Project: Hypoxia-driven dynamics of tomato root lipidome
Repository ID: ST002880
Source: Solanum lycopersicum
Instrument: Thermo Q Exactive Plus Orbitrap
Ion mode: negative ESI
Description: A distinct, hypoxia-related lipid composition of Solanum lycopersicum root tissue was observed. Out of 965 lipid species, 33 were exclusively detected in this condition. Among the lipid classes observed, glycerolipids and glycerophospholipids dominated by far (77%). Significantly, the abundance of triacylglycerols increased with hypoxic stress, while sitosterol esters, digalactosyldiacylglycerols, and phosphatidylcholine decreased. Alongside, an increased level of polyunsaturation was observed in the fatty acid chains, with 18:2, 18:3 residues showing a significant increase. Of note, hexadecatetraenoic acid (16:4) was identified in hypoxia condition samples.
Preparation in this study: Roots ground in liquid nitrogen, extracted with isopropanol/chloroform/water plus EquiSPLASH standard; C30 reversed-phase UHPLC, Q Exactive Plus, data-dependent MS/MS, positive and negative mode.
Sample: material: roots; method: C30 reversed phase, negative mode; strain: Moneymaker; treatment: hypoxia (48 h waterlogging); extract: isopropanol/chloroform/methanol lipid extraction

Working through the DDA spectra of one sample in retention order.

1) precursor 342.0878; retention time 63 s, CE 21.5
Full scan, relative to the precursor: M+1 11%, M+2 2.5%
{"masses": [134.0459, 296.0826], "heights": [100, 14], "assignment": ["C4H8NO4-", "C11H14N5O3S-"]}
ID: Composition C12H16N5O5S-; not identified further.

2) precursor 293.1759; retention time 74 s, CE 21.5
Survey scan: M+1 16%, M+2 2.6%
{"masses": [68.9912, 68.9954, 71.0123, 193.1591, 220.1463, 221.1541, 236.1049, 249.1858, 293.1753], "heights": [6, 2, 7, 3, 8, 64, 100, 3, 45], "assignment": ["", "", "", "", "", "C14H21O2-", "C13H16O4-•", "", "precursor"]}
ID: Composition C17H25O4-; not identified further.

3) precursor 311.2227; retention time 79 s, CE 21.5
{"masses": [139.1119, 171.1016, 185.1171, 201.1127, 211.1329, 265.1471, 275.2009, 293.2122, 311.2227], "heights": [5, 18, 2, 3, 1, 1, 2, 11, 100], "assignment": ["C9H15O-", "C9H15O3-", "", "C10H17O4-", "C12H19O3-", "", "C18H27O2-", "C18H29O3-", "precursor"]}
ID: Composition C18H31O4-; not identified further.

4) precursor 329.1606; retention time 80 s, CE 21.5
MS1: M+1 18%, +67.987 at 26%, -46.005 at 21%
{"masses": [99.9702, 176.0877, 221.1536, 225.7973, 232.1241, 239.1643, 283.1556], "heights": [41, 45, 99, 61, 47, 100, 64], "assignment": ["", "", "C14H21O2-", "", "", "C14H23O3-", "C15H23O5-"]}
ID: Composition C16H25O7-; not identified further.

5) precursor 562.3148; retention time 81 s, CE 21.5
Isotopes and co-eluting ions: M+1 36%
{"masses": [62.0859, 150.0412, 222.8466, 265.1466, 277.1888, 277.2171, 502.2204, 502.2929, 502.3683, 517.1597], "heights": [3, 3, 3, 8, 3, 61, 3, 100, 6, 4], "assignment": ["", "", "", "", "", "C18H29O2-", "", "C25H45NO7P-", "", ""]}
ID: Fragments are those of a lysophosphatidylcholine. Mass fits LPC 18:3, C26H48NO7P, as [M+HCOO]-.

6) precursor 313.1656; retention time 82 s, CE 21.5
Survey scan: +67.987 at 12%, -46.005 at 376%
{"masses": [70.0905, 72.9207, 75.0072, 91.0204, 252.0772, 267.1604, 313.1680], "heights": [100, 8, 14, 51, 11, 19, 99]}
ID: Unassigned.

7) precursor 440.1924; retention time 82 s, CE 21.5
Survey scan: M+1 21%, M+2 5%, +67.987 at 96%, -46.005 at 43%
{"masses": [294.1720, 334.1659, 394.1867], "heights": [4, 100, 24], "assignment": ["", "C18H24NO5-", "C20H28NO7-"]}
ID: Composition C21H30NO9-; not identified further.

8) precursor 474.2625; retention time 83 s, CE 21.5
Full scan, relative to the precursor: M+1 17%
{"masses": [61.9641, 91.9008, 131.8869, 140.0108, 196.0363, 239.0131, 277.2170, 474.2624], "heights": [3, 3, 3, 3, 5, 4, 100, 39], "assignment": ["", "", "", "", "", "", "C18H29O2-", "precursor"]}
ID: lysophosphatidylethanolamine; LPE 18:3; C23H42NO7P; [M-H]-.

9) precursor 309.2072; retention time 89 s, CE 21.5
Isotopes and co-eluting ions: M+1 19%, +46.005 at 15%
{"masses": [115.0747, 134.9320, 137.0956, 155.1066, 171.1016, 185.1172, 193.1230, 209.1184, 247.2072, 265.2169, 281.2104, 291.1965, 309.2075], "heights": [3, 2, 11, 27, 22, 3, 12, 11, 6, 9, 2, 91, 100], "assignment": ["", "", "", "C9H15O2-", "C9H15O3-", "", "C12H17O2-", "C12H17O3-", "C17H27O-", "C17H29O2-", "", "C18H27O3-", "precursor"]}
ID: Likely formula C18H30O4 ([M-H]-, ion C18H29O4-). Likely class: Fatty Acyls.

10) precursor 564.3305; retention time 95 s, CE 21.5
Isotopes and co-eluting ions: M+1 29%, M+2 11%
{"masses": [56.0331, 56.0355, 242.0791, 277.2169, 279.2013, 279.2328, 504.3093], "heights": [2, 6, 3, 2, 4, 94, 100], "assignment": ["", "", "", "", "", "C18H31O2-", "C25H47NO7P-"]}
ID: lysophosphatidylcholine; LPC 18:2; C26H50NO7P; [M+HCOO]-.

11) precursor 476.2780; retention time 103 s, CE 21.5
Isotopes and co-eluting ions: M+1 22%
{"masses": [214.0480, 279.2328, 476.2774], "heights": [3, 100, 31], "assignment": ["", "C18H31O2-", "precursor"]}
ID: LPE 18:2, C23H44NO7P, [M-H]-; lysophosphatidylethanolamine by its class-specific fragments.

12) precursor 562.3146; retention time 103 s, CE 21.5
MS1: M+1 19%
{"masses": [60.9647, 72.0881, 87.0383, 157.0455, 205.9631, 277.2169, 502.2243, 502.2935, 517.0174], "heights": [3, 3, 3, 3, 3, 45, 7, 100, 4], "assignment": ["", "", "", "", "", "C18H29O2-", "", "C25H45NO7P-", ""]}
ID: lysophosphatidylcholine; LPC 18:3; C26H48NO7P; [M+HCOO]-.

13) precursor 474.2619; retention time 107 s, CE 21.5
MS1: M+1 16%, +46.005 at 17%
{"masses": [153.1199, 196.0372, 265.7428, 277.1863, 277.2169, 474.2618], "heights": [3, 10, 3, 3, 100, 56], "assignment": ["", "C5H11NO5P-", "", "", "C18H29O2-", "precursor"]}
ID: [M-H]- of LPE 18:3, C23H42NO7P (rule-based lipid annotation).

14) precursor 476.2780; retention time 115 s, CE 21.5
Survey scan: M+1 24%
{"masses": [52.9209, 70.0052, 196.0374, 214.0481, 279.2328, 476.2781], "heights": [2, 5, 4, 3, 100, 44], "assignment": ["", "", "", "", "C18H31O2-", "precursor"]}
ID: Level 3: LPE 18:2 | C23H44NO7P | [M-H]-.

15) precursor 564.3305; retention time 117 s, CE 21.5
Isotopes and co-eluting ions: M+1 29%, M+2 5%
{"masses": [56.0356, 242.0798, 279.2329, 504.3093], "heights": [6, 2, 70, 100], "assignment": ["", "", "C18H31O2-", "C25H47NO7P-"]}
ID: Level 3: LPC 18:2 | C26H50NO7P | [M+HCOO]-. Double-bond position and branching are not determined.

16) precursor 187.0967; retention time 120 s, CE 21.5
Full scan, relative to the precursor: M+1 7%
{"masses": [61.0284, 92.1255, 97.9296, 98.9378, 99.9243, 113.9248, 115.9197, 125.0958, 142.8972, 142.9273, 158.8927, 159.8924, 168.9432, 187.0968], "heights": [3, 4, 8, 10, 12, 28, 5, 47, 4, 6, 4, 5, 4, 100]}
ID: No confident match or formula.

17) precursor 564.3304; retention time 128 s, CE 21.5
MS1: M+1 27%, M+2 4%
{"masses": [56.0356, 224.0690, 279.2327, 504.3092], "heights": [6, 2, 49, 100], "assignment": ["", "", "C18H31O2-", "C25H47NO7P-"]}
ID: LPC 18:2, C26H50NO7P, [M+HCOO]-; lysophosphatidylcholine by its class-specific fragments.

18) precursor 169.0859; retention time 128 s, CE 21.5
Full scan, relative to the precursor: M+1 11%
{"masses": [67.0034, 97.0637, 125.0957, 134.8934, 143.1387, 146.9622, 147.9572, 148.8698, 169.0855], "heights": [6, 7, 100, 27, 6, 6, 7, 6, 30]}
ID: No annotation.

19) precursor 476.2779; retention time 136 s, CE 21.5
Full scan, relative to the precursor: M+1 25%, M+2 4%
{"masses": [52.9209, 196.0375, 214.0470, 279.2328, 476.2777], "heights": [4, 8, 3, 100, 74], "assignment": ["", "C5H11NO5P-", "", "C18H31O2-", "precursor"]}
ID: Likely formula C23H44NO7P ([M-H]-, ion C23H43NO7P-).

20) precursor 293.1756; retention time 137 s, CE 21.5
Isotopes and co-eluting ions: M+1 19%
{"masses": [71.0121, 146.0777, 156.9500, 200.8580, 218.0475, 220.1462, 221.1540, 236.1049, 236.1293, 293.1772], "heights": [6, 3, 3, 10, 3, 7, 51, 100, 3, 62], "assignment": ["", "", "", "", "", "", "C14H21O2-", "C13H16O4-•", "", "precursor"]}
ID: Composition C17H25O4-; not identified further.

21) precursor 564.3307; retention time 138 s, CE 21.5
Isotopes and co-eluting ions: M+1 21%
{"masses": [56.0355, 68.0687, 95.0649, 133.0263, 279.2327, 409.2287, 504.3099], "heights": [8, 4, 4, 4, 39, 4, 100], "assignment": ["", "", "", "", "C18H31O2-", "", "C25H47NO7P-"]}
ID: lysophosphatidylcholine; LPC 18:2; C26H50NO7P; [M+HCOO]-.

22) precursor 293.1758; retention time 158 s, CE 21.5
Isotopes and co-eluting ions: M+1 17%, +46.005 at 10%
{"masses": [68.0857, 71.0122, 72.8746, 79.8697, 115.1482, 200.8576, 220.1459, 221.1540, 236.1048, 236.1292, 293.1761], "heights": [3, 7, 3, 2, 3, 11, 9, 63, 100, 3, 47], "assignment": ["", "", "", "", "", "", "", "C14H21O2-", "C13H16O4-•", "", "precursor"]}
ID: Likely formula C17H26O4 ([M-H]-, ion C17H25O4-).
Possible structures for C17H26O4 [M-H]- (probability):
  CC(C)(C)C1=CC(O)(CCC(=O)O)C=C(C(C)(C)C)C1=O (0.37)
  CCOC(=O)C1=CC(O)(C(C)(C)C)C(=O)C(C(C)(C)C)=C1 (0.04)
  (3,5-ditert-butyl-4-hydroxyphenyl) 3-hydroxypropanoate, CC(C)(C)c1cc(OC(=O)CCO)cc(C(C)(C)C)c1O (0.04)
  none of these (0.55)

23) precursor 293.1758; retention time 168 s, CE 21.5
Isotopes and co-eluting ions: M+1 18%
{"masses": [71.0123, 91.1197, 162.8639, 200.8582, 220.1460, 221.1540, 236.1049, 236.1289, 293.1771], "heights": [10, 2, 2, 7, 10, 67, 100, 3, 49], "assignment": ["", "", "", "", "C14H20O2-•", "C14H21O2-", "C13H16O4-•", "", "precursor"]}
ID: Likely formula C17H26O4 ([M-H]-, ion C17H25O4-).
Possible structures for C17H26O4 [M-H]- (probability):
  CC(C)(C)C1=CC(O)(CCC(=O)O)C=C(C(C)(C)C)C1=O (0.37)
  CCOC(=O)C1=CC(O)(C(C)(C)C)C(=O)C(C(C)(C)C)=C1 (0.04)
  (3,5-ditert-butyl-4-hydroxyphenyl) 3-hydroxypropanoate, CC(C)(C)c1cc(OC(=O)CCO)cc(C(C)(C)C)c1O (0.04)
  none of these (0.55)

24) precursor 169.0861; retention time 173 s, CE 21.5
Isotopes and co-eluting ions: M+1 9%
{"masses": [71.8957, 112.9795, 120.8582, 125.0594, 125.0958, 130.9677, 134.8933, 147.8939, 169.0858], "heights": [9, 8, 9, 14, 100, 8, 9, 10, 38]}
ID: Unassigned.

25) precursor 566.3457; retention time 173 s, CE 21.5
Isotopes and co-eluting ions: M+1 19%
{"masses": [65.9613, 128.0367, 137.0363, 281.2483, 413.1670, 506.3247, 549.1374], "heights": [5, 5, 5, 30, 5, 100, 5], "assignment": ["", "", "C4H10O3P-", "C18H33O2-", "", "C25H49NO7P-", ""]}
ID: Fragments are those of a lysophosphatidylcholine. Mass fits LPC 18:1, C26H52NO7P, as [M+HCOO]-.

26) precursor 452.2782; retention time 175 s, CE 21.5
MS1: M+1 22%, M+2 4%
{"masses": [196.0372, 214.0482, 255.2327, 452.2781], "heights": [8, 4, 100, 95], "assignment": ["C5H11NO5P-", "", "C16H31O2-", "precursor"]}
ID: Level 3: LPE 16:0 | C21H44NO7P | [M-H]-.

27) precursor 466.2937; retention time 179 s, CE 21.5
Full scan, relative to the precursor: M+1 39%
{"masses": [74.9200, 121.0184, 177.0947, 196.0378, 269.2206, 269.2482, 445.0931, 466.2924], "heights": [4, 4, 4, 6, 8, 81, 4, 100], "assignment": ["", "", "", "C5H11NO5P-", "", "C17H33O2-", "", "precursor"]}
ID: lysophosphatidylethanolamine; LPE 17:0; C22H46NO7P; [M-H]-.

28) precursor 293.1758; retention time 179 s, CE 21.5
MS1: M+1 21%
{"masses": [71.0123, 140.1744, 199.9125, 200.8581, 220.1467, 221.1541, 236.1050, 293.1763], "heights": [5, 3, 3, 12, 7, 76, 100, 57], "assignment": ["", "", "", "", "", "C14H21O2-", "C13H16O4-•", "precursor"]}
ID: Composition C17H25O4-; not identified further.

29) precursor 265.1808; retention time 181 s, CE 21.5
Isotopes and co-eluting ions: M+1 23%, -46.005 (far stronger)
{"masses": [53.0705, 91.9756, 219.1547, 219.1748], "heights": [5, 5, 9, 100], "assignment": ["", "", "", "C15H23O-"]}
ID: Composition C16H25O3-; not identified further.
